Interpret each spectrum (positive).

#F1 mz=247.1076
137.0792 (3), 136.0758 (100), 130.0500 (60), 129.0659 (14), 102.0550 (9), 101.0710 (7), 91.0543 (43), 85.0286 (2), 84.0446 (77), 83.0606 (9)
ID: Phenylacetylglutamine, NC(=O)CCC(NC(=O)Cc1ccccc1)C(=O)O; C13H16N2O4, [M+H-H2O]+. No standard was run. Estimated probability 0.90. RT 100 s.
Peak assignments: 136.0758 C8H10NO+ from *NC(=O)Cc1ccccc1; 130.0500 C5H8NO3+ from *C(CCC(N)=O)C(=O)O; 129.0659 C5H9N2O2+; 102.0550 C4H8NO2+; 101.0710 C4H9N2O+; 91.0543 C7H7+ benzyl/tropylium; 84.0446 C4H6NO+; 83.0606 C4H7N2+
Possible structures (probability): 0.90 Phenylacetylglutamine, NC(=O)CCC(NC(=O)Cc1ccccc1)C(=O)O as [M+H-H2O]+; 0.07 Antineoplaston A10, O=C1CCC(NC(=O)Cc2ccccc2)C(=O)N1 as [M+H]+; 0.03 not listed

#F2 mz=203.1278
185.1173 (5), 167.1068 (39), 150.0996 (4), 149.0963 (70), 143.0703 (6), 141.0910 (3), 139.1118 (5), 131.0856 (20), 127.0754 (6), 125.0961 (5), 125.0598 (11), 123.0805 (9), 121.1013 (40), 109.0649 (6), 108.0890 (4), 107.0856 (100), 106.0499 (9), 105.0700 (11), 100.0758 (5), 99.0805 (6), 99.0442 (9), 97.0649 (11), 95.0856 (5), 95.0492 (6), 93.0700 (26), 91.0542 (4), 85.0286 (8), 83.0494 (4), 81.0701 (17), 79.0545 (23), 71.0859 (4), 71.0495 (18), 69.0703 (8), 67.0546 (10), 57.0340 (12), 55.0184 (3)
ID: Ion C10H19O4+, likely [M+H]+ of C10H18O4; structure open. Estimated probability 0.96. RT 117 s.
Peak assignments: 185.1173 C10H17O3+; 167.1068 C10H15O2+; 149.0963 C10H13O+; 143.0703 C7H11O3+; 139.1118 C9H15O+; 131.0856 C10H11+; 127.0754 C7H11O2+; 125.0961 C8H13O+; 125.0598 C7H9O2+; 123.0805 C8H11O+; 121.1013 C9H13+; 109.0649 C7H9O+; 107.0856 C8H11+; 105.0700 C8H9+; 99.0805 C6H11O+; 99.0442 C5H7O2+; 97.0649 C6H9O+; 95.0856 C7H11+; 95.0492 C6H7O+; 93.0700 C7H9+; 85.0286 C4H5O2+; 81.0701 C6H9+; 79.0545 C6H7+; 71.0495 C4H7O+; 69.0703 C5H9+; 67.0546 C5H7+; 57.0340 C3H5O+

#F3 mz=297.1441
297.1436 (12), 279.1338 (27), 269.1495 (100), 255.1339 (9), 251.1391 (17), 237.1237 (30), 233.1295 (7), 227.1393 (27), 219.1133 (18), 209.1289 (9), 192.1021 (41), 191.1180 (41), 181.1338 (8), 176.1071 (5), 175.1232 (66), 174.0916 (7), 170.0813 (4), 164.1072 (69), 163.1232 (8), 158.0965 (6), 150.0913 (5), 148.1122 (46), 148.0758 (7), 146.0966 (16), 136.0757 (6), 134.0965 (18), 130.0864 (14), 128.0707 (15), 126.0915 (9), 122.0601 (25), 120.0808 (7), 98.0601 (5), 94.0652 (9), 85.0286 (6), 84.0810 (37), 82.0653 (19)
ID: Ion C14H21N2O5+, likely [M+H]+ of C14H20N2O5; structure open. Estimated probability 0.85. RT 123 s.
Peak assignments: 297.1436 C14H21N2O5+ precursor; 279.1338 C14H19N2O4+; 269.1495 C13H21N2O4+; 255.1339 C12H19N2O4+; 251.1391 C13H19N2O3+; 237.1237 C12H17N2O3+; 233.1295 C13H17N2O2+; 227.1393 C11H19N2O3+; 219.1133 C12H15N2O2+; 209.1289 C11H17N2O2+; 192.1021 C11H14NO2+; 191.1180 C11H15N2O+; 181.1338 C10H17N2O+; 176.1071 C11H14NO+; 175.1232 C11H15N2+; 174.0916 C11H12NO+; 170.0813 C8H12NO3+; 164.1072 C10H14NO+; 163.1232 C10H15N2+; 158.0965 C11H12N+; 150.0913 C9H12NO+; 148.1122 C10H14N+; 148.0758 C9H10NO+; 146.0966 C10H12N+; 136.0757 C8H10NO+; 134.0965 C9H12N+; 130.0864 C6H12NO2+; 128.0707 C6H10NO2+; 126.0915 C7H12NO+; 122.0601 C7H8NO+; 120.0808 C8H10N+; 98.0601 C5H8NO+; 94.0652 C6H8N+; 85.0286 C4H5O2+; 84.0810 C5H10N+; 82.0653 C5H8N+
Possible structures for C14H20N2O5 [M+H]+ (probability): 0.06 CC(=O)NC(CCCCn1c(C=O)ccc1CO)C(=O)O (in silico); 0.06 CC(=O)OCc1ccc(C=O)n1CCCCC(N)C(=O)O (in silico); 0.88 not listed

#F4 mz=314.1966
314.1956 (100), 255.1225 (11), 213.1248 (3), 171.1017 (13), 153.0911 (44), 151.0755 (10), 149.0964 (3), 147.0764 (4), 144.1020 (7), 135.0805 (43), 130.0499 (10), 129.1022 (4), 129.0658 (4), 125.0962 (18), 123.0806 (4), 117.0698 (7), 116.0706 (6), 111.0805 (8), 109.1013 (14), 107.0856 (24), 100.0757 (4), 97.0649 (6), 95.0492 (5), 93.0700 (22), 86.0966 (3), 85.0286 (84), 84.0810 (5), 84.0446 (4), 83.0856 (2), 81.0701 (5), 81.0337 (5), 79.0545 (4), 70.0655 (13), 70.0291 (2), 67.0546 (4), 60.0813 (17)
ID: [M+H]+ of CAR 9:2;O, C16H27NO5 (rule-based lipid annotation). RT 117 s.
Peak assignments: 314.1956 C16H28NO5+ precursor; 255.1225 C13H19O5+; 171.1017 C9H15O3+; 153.0911 C9H13O2+; 151.0755 C9H11O2+; 144.1020 C7H14NO2+; 135.0805 C9H11O+; 130.0499 C5H8NO3+; 125.0962 C8H13O+; 123.0806 C8H11O+; 117.0698 C9H9+; 116.0706 C5H10NO2+; 111.0805 C7H11O+; 109.1013 C8H13+; 107.0856 C8H11+; 100.0757 C5H10NO+; 97.0649 C6H9O+; 95.0492 C6H7O+; 93.0700 C7H9+; 85.0286 C4H5O2+; 84.0810 C5H10N+; 84.0446 C4H6NO+; 81.0701 C6H9+; 81.0337 C5H5O+; 79.0545 C6H7+; 70.0655 C4H8N+; 67.0546 C5H7+; 60.0813 C3H10N+

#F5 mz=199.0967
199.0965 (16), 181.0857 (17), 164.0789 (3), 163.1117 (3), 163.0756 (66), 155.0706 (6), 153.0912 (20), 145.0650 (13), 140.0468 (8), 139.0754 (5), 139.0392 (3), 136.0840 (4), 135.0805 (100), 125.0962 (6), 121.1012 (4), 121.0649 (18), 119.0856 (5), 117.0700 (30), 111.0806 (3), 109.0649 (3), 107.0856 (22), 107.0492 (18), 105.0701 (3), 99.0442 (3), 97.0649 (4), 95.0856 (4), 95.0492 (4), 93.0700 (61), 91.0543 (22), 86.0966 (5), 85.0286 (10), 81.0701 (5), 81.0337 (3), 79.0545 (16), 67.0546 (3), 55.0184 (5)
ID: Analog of Alyxialactone (CC1C(O)CC2C(CO)C(=O)OCC12); mass difference -2.0157, -H2. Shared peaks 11, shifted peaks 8. So [M+H]+ of C10H14O4. The scaffold is a hypothesis. RT 115 s.
Peak assignments: 199.0965 C10H15O4+ precursor; 181.0857 C10H13O3+; 163.0756 C10H11O2+; 153.0912 C9H13O2+; 145.0650 C10H9O+; 135.0805 C9H11O+; 125.0962 C8H13O+; 121.1012 C9H13+; 121.0649 C8H9O+; 119.0856 C9H11+; 117.0700 C9H9+; 111.0806 C7H11O+; 109.0649 C7H9O+; 107.0856 C8H11+; 107.0492 C7H7O+; 105.0701 C8H9+; 95.0856 C7H11+; 93.0700 C7H9+; 91.0543 C7H7+; 81.0701 C6H9+; 79.0545 C6H7+

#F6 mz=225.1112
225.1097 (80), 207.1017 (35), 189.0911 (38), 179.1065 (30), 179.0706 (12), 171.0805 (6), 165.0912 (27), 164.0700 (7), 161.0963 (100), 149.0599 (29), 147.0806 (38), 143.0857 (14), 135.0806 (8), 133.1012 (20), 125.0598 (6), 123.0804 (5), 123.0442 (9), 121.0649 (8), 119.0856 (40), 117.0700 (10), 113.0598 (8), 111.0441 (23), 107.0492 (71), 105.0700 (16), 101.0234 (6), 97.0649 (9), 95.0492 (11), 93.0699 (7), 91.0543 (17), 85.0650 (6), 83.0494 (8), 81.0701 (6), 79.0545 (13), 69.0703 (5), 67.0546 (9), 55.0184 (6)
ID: Formula C12H16O4, ion [M+H]+. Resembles 7,8-dihydroxy-3,5,7-trimethyl-8,8a-dihydro-1H-isochromen-6(7H)-one (CC1=CC2=C(C)C(=O)C(C)(O)C(O)C2CO1) but not peak for peak; possibly an isomer. Could also be 3-Butylidene-6,7-dihydroxy-4,5,6,7-tetrahydro-2-benzofuran-1(3H)-one (CCC=Cc1oc(O)c2c1CCC(O)C2O). RT 116 s.
Peak assignments: 207.1017 C12H15O3+; 189.0911 C12H13O2+; 179.1065 C11H15O2+; 165.0912 C10H13O2+; 161.0963 C11H13O+; 149.0599 C9H9O2+; 147.0806 C10H11O+; 143.0857 C11H11+; 135.0806 C9H11O+; 133.1012 C10H13+; 123.0804 C8H11O+; 121.0649 C8H9O+; 119.0856 C9H11+; 117.0700 C9H9+; 107.0492 C7H7O+; 105.0700 C8H9+; 95.0492 C6H7O+; 93.0699 C7H9+; 91.0543 C7H7+; 79.0545 C6H7+

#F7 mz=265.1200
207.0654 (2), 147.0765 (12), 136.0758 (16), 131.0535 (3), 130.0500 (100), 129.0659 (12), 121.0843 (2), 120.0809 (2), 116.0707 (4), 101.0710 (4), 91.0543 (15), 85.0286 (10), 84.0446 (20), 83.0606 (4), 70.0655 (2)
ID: Putatively Phenylacetylglutamine (C13H16N2O4, [M+H]+): C(C(=O)NC(CCC(N)=O)C(=O)O)c1ccccc1 Isomers are not excluded. RT 118 s.
Peak assignments: 147.0765 C5H11N2O3+ from *NC(CCC(N)=O)C(=O)O; 136.0758 C8H10NO+ from *NC(=O)Cc1ccccc1; 130.0500 C5H8NO3+ from *C(CCC(N)=O)C(=O)O; 129.0659 C5H9N2O2+; 101.0710 C4H9N2O+; 91.0543 C7H7+ benzyl/tropylium; 84.0446 C4H6NO+; 83.0606 C4H7N2+

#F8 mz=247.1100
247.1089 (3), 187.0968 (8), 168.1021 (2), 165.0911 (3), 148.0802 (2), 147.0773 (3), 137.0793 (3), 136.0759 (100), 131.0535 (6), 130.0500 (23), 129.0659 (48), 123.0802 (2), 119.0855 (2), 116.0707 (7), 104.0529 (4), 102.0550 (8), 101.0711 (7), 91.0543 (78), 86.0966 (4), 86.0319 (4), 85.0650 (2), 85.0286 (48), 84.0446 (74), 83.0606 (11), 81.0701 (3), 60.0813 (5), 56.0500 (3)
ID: Ion C13H15N2O3+, likely [M+H]+ of C13H14N2O3; structure open. Estimated probability 0.92. RT 113 s.
Peak assignments: 247.1089 C13H15N2O3+ precursor; 136.0759 C8H10NO+; 130.0500 C5H8NO3+; 129.0659 C5H9N2O2+; 116.0707 C5H10NO2+; 102.0550 C4H8NO2+; 101.0711 C4H9N2O+; 91.0543 C7H7+; 85.0286 C4H5O2+; 84.0446 C4H6NO+; 83.0606 C4H7N2+; 60.0813 C3H10N+
Possible structures (probability): 0.08 Phenylacetylglutamine, NC(=O)CCC(NC(=O)Cc1ccccc1)C(=O)O as [M+H-H2O]+; 0.05 Antineoplaston A10, O=C1CCC(NC(=O)Cc2ccccc2)C(=O)N1 as [M+H]+; 0.87 not listed

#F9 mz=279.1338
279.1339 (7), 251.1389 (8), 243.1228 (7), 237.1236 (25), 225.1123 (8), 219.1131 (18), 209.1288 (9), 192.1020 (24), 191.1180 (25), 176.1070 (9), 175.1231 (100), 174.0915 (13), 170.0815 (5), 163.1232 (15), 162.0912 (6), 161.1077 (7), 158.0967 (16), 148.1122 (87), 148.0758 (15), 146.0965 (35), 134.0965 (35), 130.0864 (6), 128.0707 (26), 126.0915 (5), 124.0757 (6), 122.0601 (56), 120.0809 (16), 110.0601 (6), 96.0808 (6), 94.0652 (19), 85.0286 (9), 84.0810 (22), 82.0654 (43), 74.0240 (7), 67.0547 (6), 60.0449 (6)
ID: Best ion formula, uncertain: C14H19N2O4+. Estimated probability 0.52. RT 124 s.
Peak assignments: 279.1339 C14H19N2O4+ precursor; 251.1389 C13H19N2O3+; 237.1236 C12H17N2O3+; 225.1123 C12H17O4+; 219.1131 C12H15N2O2+; 209.1288 C11H17N2O2+; 192.1020 C11H14NO2+; 191.1180 C11H15N2O+; 176.1070 C11H14NO+; 175.1231 C11H15N2+; 174.0915 C11H12NO+; 170.0815 C8H12NO3+; 163.1232 C10H15N2+; 162.0912 C10H12NO+; 161.1077 C10H13N2+; 158.0967 C11H12N+; 148.1122 C10H14N+; 148.0758 C9H10NO+; 146.0965 C10H12N+; 134.0965 C9H12N+; 130.0864 C6H12NO2+; 128.0707 C6H10NO2+; 126.0915 C7H12NO+; 124.0757 C7H10NO+; 122.0601 C7H8NO+; 120.0809 C8H10N+; 110.0601 C6H8NO+; 96.0808 C6H10N+; 94.0652 C6H8N+; 85.0286 C4H5O2+; 84.0810 C5H10N+; 82.0654 C5H8N+; 74.0240 C2H4NO2+; 67.0547 C5H7+; 60.0449 C2H6NO+

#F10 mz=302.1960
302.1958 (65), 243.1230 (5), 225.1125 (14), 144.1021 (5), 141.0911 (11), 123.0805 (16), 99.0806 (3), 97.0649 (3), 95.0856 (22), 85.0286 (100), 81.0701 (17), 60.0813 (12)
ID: Level 3: CAR 8:1;O | C15H27NO5 | [M+H]+. Only the carbons, unsaturation and extra oxygens of the chain are known. RT 104 s.
Peak assignments: 302.1958 C15H28NO5+ precursor; 243.1230 C12H19O5+; 225.1125 C12H17O4+; 144.1021 C7H14NO2+; 141.0911 C8H13O2+; 123.0805 C8H11O+; 95.0856 C7H11+; 85.0286 C4H5O2+; 81.0701 C6H9+; 60.0813 C3H10N+

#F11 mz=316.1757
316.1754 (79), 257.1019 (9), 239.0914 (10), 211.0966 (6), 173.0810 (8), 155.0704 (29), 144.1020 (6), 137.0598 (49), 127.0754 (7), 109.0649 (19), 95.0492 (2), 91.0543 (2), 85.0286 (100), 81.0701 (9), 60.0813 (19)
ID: [M+H]+ of CAR 8:2;O2, C15H25NO6 (rule-based lipid annotation). Only the carbons, unsaturation and extra oxygens of the chain are known. RT 100 s.
Peak assignments: 316.1754 C15H26NO6+ precursor; 257.1019 C12H17O6+; 239.0914 C12H15O5+; 211.0966 C11H15O4+; 173.0810 C8H13O4+; 155.0704 C8H11O3+; 144.1020 C7H14NO2+; 137.0598 C8H9O2+; 127.0754 C7H11O2+; 109.0649 C7H9O+; 85.0286 C4H5O2+; 81.0701 C6H9+; 60.0813 C3H10N+

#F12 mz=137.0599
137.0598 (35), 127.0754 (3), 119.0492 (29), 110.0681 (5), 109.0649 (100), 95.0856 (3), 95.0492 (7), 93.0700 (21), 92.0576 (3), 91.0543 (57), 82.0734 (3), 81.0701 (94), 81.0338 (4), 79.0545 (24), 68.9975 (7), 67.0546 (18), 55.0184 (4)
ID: The ion is C8H9O2+. Estimated probability 1.00. RT 124 s.
Peak assignments: 137.0598 C8H9O2+ precursor; 119.0492 C8H7O+; 109.0649 C7H9O+; 95.0492 C6H7O+; 93.0700 C7H9+; 91.0543 C7H7+; 81.0701 C6H9+; 79.0545 C6H7+; 68.9975 C3HO2+; 67.0546 C5H7+; 55.0184 C3H3O+

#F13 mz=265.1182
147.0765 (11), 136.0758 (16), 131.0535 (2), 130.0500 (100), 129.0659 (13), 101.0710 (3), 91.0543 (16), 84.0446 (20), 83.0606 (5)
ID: [M+H]+, C13H16N2O4, NC(=O)CCC(NC(=O)Cc1ccccc1)C(=O)O, Phenylacetylglutamine [level 2]. RT 108 s.
Peak assignments: 147.0765 C5H11N2O3+ from *NC(CCC(N)=O)C(=O)O; 136.0758 C8H10NO+ from *NC(=O)Cc1ccccc1; 130.0500 C5H8NO3+ from *C(CCC(N)=O)C(=O)O; 129.0659 C5H9N2O2+; 101.0710 C4H9N2O+; 91.0543 C7H7+ benzyl/tropylium; 84.0446 C4H6NO+; 83.0606 C4H7N2+

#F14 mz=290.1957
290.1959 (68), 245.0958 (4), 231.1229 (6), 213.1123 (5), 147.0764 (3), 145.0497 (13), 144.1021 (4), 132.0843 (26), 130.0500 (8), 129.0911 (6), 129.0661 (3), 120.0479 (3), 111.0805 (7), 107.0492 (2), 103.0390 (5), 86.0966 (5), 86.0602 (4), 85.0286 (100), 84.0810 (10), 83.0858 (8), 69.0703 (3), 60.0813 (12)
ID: Lipid: CAR 7:0;O (C14H27NO5, [M+H]+). Only the carbons, unsaturation and extra oxygens of the chain are known. RT 118 s.
Peak assignments: 290.1959 C14H28NO5+ precursor; 231.1229 C11H19O5+; 213.1123 C11H17O4+; 145.0497 C6H9O4+; 130.0500 C5H8NO3+; 129.0911 C7H13O2+; 111.0805 C7H11O+; 103.0390 C4H7O3+; 86.0966 C5H12N+; 86.0602 C4H8NO+; 85.0286 C4H5O2+; 84.0810 C5H10N+; 83.0858 C6H11+; 60.0813 C3H10N+

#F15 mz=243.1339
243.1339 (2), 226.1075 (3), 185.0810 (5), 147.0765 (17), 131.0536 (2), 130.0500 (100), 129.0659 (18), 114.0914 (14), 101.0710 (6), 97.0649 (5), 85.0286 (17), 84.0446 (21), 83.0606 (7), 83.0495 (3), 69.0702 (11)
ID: The ion is C11H19N2O4+. Estimated probability 1.00. RT 102 s.
Peak assignments: 243.1339 C11H19N2O4+ precursor; 185.0810 C9H13O4+; 147.0765 C5H11N2O3+; 130.0500 C5H8NO3+; 129.0659 C5H9N2O2+; 114.0914 C6H12NO+; 101.0710 C4H9N2O+; 97.0649 C6H9O+; 85.0286 C4H5O2+; 84.0446 C4H6NO+; 83.0606 C4H7N2+; 69.0702 C5H9+

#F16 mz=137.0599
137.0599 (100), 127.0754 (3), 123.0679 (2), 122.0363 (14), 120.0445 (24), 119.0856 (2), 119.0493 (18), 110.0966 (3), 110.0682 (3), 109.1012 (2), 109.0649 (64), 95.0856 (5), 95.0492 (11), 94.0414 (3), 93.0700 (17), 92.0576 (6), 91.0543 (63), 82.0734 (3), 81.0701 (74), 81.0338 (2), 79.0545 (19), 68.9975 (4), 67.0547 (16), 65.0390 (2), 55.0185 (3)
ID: The ion is C8H9O2+. Estimated probability 1.00. RT 113 s.
Peak assignments: 137.0599 C8H9O2+ precursor; 122.0363 C7H6O2+•; 119.0493 C8H7O+; 109.0649 C7H9O+; 95.0492 C6H7O+; 93.0700 C7H9+; 91.0543 C7H7+; 81.0701 C6H9+; 79.0545 C6H7+; 68.9975 C3HO2+; 67.0547 C5H7+

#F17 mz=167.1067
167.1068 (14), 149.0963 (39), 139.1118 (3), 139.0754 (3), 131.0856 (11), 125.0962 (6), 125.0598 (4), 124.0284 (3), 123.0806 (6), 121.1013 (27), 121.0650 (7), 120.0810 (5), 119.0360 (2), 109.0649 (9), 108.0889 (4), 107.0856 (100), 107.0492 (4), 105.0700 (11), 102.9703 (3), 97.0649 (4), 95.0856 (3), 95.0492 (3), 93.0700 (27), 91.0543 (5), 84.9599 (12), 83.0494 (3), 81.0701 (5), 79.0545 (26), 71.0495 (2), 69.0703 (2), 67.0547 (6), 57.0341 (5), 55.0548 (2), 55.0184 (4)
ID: The ion is C10H15O2+. Estimated probability 1.00. RT 115 s.
Peak assignments: 167.1068 C10H15O2+ precursor; 149.0963 C10H13O+; 131.0856 C10H11+; 125.0962 C8H13O+; 123.0806 C8H11O+; 121.1013 C9H13+; 121.0650 C8H9O+; 109.0649 C7H9O+; 107.0856 C8H11+; 105.0700 C8H9+; 97.0649 C6H9O+; 93.0700 C7H9+; 91.0543 C7H7+; 81.0701 C6H9+; 79.0545 C6H7+; 67.0547 C5H7+; 57.0341 C3H5O+

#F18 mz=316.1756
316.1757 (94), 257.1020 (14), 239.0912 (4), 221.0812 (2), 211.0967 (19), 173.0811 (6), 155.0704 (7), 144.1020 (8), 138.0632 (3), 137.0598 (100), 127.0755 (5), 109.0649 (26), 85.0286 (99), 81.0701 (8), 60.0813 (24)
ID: Level 3: CAR 8:2;O2 | C15H25NO6 | [M+H]+. Only the carbons, unsaturation and extra oxygens of the chain are known. RT 111 s.
Peak assignments: 316.1757 C15H26NO6+ precursor; 257.1020 C12H17O6+; 239.0912 C12H15O5+; 211.0967 C11H15O4+; 173.0811 C8H13O4+; 155.0704 C8H11O3+; 144.1020 C7H14NO2+; 137.0598 C8H9O2+; 127.0755 C7H11O2+; 109.0649 C7H9O+; 85.0286 C4H5O2+; 81.0701 C6H9+; 60.0813 C3H10N+

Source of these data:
Organism or sample type: Homo sapiens
Acquired on: Q Exactive
Sample metadata: clinical group: healthy; method: C18 positive ESI, Q Exactive; extract: methanol; material: urine
Dataset: Amerindians UrbanizationGradient
Keywords: feces, urine, skin, urban
